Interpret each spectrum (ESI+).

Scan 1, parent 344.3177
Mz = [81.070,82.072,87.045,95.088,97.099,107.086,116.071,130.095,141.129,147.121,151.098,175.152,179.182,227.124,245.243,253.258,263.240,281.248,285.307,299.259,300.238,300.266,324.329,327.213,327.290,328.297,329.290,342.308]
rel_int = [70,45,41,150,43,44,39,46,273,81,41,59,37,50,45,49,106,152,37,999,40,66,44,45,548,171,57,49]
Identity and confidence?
Ion C20H42NO3+, likely [M+NH4]+ of C20H38O3; structure open. Likely class: Fatty Acyls. (p = 0.94). Retention 639 s.
Peak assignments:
81.070 C6H9+
87.045 C4H7O2+
107.086 C8H11+
141.129 C9H17O+
263.240 C18H31O+
281.248 C18H33O2+
299.259 C18H35O3+
327.290 C20H39O3+
Structure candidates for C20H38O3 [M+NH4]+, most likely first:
0.15 ethyl 10-oxooctadecanoate, CCCCCCCCC(=O)CCCCCCCCC(=O)OCC
0.85 none of these

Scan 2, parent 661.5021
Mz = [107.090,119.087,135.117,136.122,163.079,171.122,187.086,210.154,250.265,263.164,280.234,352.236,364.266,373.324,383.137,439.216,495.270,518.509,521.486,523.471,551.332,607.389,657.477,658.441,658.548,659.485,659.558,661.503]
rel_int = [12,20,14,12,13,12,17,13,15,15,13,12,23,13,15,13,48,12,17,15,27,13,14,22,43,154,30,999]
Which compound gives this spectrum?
No confident match or formula. Retention 688 s.

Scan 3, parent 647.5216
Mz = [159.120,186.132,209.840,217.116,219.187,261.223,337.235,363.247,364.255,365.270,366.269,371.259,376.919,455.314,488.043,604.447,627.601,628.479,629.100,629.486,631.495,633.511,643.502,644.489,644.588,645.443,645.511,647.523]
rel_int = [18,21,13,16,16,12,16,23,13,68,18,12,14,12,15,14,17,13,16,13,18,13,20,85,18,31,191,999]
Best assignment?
Unassigned. Retention 766 s.

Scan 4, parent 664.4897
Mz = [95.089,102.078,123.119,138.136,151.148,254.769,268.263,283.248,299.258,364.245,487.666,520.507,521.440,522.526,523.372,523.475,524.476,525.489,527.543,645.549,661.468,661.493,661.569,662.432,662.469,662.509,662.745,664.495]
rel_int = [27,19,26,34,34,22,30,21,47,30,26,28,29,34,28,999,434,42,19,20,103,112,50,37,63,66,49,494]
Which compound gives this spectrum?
PE 30:0, C35H70NO8P, [M+H]+; phosphatidylethanolamine by its class-specific fragments. Only the total of carbons and double bonds is known. Retention 760 s.
Peak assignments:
299.258 C18H35O3+
523.475 C33H63O4+
525.489 C33H65O4+
664.495 C35H71NO8P+ precursor

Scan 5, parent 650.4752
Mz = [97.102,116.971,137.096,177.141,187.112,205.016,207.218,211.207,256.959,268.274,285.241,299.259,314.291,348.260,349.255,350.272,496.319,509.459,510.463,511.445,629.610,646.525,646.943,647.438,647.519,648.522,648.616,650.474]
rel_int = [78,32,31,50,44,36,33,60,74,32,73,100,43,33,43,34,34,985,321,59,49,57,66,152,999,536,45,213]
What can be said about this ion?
Level 3: PE 29:0 | C34H68NO8P | [M+H]+. Retention 734 s.
Peak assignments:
97.102 C7H13+
187.112 C13H15O+
211.207 C14H27O+
299.259 C18H35O3+
509.459 C32H61O4+
650.474 C34H69NO8P+ precursor

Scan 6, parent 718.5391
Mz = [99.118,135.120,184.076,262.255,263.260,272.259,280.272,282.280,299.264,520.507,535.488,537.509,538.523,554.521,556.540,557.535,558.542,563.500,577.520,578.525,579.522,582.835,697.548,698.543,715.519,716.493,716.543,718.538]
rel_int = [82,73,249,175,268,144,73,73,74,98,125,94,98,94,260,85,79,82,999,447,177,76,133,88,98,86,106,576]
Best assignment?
Composition C39H77NO8P+; not identified further. Likely class: Glycerophospholipids. (p = 0.97). Retention 720 s.
Peak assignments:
99.118 C7H15+
184.076 C12H10NO+
262.255 C18H32N+
272.259 C16H34NO2+
282.280 C18H36NO+
537.509 C38H65O+
538.523 C34H68NO3+
557.535 C38H69O2+
577.520 C37H69O4+
718.538 C39H77NO8P+ precursor

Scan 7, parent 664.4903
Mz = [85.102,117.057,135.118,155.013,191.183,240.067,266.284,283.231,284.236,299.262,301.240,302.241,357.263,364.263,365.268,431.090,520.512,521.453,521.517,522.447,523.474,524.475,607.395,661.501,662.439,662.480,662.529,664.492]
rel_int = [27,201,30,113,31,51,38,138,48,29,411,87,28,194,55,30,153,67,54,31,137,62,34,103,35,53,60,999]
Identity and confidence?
Lipid: PE 30:0 (C35H70NO8P, [M+H]+). Only the total of carbons and double bonds is known. Retention 726 s.
Peak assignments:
85.102 C6H13+
117.057 C5H9O3+
135.118 C10H15+
266.284 C18H36N+
299.262 C18H35O3+
301.240 C17H33O4+
357.263 C20H37O5+
520.512 C34H66NO2+
523.474 C33H63O4+
664.492 C35H71NO8P+ precursor

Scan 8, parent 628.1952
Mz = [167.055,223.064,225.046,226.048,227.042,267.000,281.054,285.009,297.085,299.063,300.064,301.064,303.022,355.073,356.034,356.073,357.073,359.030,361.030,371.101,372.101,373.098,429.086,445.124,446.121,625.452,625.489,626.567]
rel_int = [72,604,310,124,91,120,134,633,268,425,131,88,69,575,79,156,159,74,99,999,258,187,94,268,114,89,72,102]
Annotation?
Unassigned. Retention 683 s.

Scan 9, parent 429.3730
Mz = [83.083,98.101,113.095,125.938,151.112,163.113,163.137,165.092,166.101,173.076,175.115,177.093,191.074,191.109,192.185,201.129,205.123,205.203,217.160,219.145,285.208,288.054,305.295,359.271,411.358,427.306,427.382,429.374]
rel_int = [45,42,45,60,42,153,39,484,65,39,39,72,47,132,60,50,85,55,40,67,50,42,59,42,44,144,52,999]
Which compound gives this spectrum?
Composition C29H49O2+; not identified further. (p = 0.97). Retention 795 s.
Peak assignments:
151.112 C10H15O+
163.113 C11H15O+
165.092 C10H13O2+
177.093 C11H13O2+
191.109 C12H15O2+
201.129 C14H17O+
205.123 C13H17O2+
217.160 C15H21O+
429.374 C29H49O2+ precursor

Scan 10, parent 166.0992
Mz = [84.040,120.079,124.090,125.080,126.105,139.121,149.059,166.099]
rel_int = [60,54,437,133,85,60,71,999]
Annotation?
No annotation. Retention 785 s.

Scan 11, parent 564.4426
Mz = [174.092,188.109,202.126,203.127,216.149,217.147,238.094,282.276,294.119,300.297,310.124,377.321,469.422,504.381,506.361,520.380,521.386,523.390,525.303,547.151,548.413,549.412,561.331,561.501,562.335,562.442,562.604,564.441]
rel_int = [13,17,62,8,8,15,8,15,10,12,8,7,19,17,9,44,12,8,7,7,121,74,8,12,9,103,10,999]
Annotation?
Not annotated. Retention 792 s.

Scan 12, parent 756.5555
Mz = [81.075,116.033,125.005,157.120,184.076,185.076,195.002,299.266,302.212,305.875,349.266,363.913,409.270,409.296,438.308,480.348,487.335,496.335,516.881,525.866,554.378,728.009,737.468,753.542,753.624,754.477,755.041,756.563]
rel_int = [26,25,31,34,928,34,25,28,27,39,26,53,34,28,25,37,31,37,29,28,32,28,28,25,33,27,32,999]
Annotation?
Fragments are those of a phosphatidylcholine. Mass fits PC 34:3, C42H78NO8P, as [M+H]+. Only the total of carbons and double bonds is known. Retention 710 s.
Peak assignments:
480.348 C24H51NO6P+
756.563 C42H79NO8P+ precursor

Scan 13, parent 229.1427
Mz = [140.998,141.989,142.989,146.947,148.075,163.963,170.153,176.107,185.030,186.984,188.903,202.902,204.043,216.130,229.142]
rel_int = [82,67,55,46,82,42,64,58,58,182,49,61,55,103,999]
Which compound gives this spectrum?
Unknown. Retention 787 s.

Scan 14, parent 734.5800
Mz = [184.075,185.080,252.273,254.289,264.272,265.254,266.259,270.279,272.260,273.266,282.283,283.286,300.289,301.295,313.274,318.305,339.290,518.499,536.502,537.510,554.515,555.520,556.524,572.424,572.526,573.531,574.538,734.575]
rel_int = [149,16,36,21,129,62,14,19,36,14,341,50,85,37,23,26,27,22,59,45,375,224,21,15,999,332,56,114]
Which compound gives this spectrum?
Ion C40H80NO10+, likely [M+H]+ of C40H79NO10; structure open. Likely class: Sphingolipids. (p = 0.99). Retention 708 s.
Peak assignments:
184.075 C12H10NO+
265.254 C18H33O+
300.289 C18H38NO2+
537.510 C38H65O+
554.515 C34H68NO4+
555.520 C38H67O2+
572.526 C34H70NO5+
734.575 C40H80NO10+ precursor

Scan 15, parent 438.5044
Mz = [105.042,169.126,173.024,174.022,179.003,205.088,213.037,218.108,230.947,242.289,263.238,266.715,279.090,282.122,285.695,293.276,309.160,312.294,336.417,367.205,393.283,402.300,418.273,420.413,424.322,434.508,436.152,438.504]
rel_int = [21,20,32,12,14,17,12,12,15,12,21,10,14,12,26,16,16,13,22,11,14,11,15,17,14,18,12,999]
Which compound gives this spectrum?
No annotation. Retention 753 s.

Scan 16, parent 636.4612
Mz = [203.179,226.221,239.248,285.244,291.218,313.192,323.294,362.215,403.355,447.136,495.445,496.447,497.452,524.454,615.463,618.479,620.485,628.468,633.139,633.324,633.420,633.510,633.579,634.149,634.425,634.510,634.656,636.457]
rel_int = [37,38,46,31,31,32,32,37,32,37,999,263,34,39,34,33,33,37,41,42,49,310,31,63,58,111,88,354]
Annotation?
phosphatidylethanolamine; PE 28:0; C33H66NO8P; [M+H]+. Sum composition; the individual chains are not resolved. Retention 716 s.
Peak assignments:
495.445 C31H59O4+
636.457 C33H67NO8P+ precursor

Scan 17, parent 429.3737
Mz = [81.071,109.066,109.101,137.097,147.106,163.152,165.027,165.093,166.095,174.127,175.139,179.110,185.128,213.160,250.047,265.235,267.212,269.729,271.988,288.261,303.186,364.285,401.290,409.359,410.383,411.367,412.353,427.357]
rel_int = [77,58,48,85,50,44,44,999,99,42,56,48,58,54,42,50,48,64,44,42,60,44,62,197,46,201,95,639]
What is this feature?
Composition C29H49O2+; not identified further. (p = 0.97). Retention 674 s.
Peak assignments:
81.071 C6H9+
109.066 C7H9O+
109.101 C8H13+
137.097 C9H13O+
165.093 C10H13O2+
411.367 C29H47O+

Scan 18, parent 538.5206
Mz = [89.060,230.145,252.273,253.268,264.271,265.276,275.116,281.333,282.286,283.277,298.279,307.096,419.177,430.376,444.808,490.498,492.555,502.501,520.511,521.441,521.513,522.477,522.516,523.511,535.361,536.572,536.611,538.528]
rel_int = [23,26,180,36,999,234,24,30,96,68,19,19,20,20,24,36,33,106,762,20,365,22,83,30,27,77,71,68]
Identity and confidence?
Lipid Cer 18:1;O2/16:0 (C34H67NO3, [M+H]+), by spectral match. Double-bond positions are not determined. Compound class: ceramide. Retention 826 s.
Peak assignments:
264.271 C18H34N+
490.498 C33H64NO+
502.501 C34H64NO+
520.511 C34H66NO2+
538.528 C34H68NO3+ precursor

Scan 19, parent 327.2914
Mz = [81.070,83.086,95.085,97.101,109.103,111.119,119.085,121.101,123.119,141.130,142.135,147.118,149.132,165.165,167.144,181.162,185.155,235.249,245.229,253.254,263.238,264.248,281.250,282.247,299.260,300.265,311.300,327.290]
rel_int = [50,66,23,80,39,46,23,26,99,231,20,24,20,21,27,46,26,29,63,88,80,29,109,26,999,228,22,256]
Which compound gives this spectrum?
Ion C20H39O3+, likely [M+H]+ of C20H38O3; structure open. (p = 0.98). Retention 638 s.
Peak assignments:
81.070 C6H9+
83.086 C6H11+
97.101 C7H13+
111.119 C8H15+
123.119 C9H15+
245.229 C18H29+
253.254 C17H33O+
263.238 C18H31O+
281.250 C18H33O2+
299.260 C18H35O3+
327.290 C20H39O3+ precursor
Structure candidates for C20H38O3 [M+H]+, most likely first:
0.25 ethyl 10-oxooctadecanoate, CCCCCCCCC(=O)CCCCCCCCC(=O)OCC
0.75 none of these

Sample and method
Source: Mus musculus
Acquired on: maXis
Preparation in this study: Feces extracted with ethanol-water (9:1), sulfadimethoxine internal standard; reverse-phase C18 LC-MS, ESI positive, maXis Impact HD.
Run details: extract: ethanol-water (9:1); genotype: Cd8a knockout; time: 11 months; strain: C57Bl/6; antibiotics: none; material: feces; method: reverse phase C18, ESI positive, maXis Impact HD; treatment: normal chow diet; health: NASH, adenomas, CD8KO
Project: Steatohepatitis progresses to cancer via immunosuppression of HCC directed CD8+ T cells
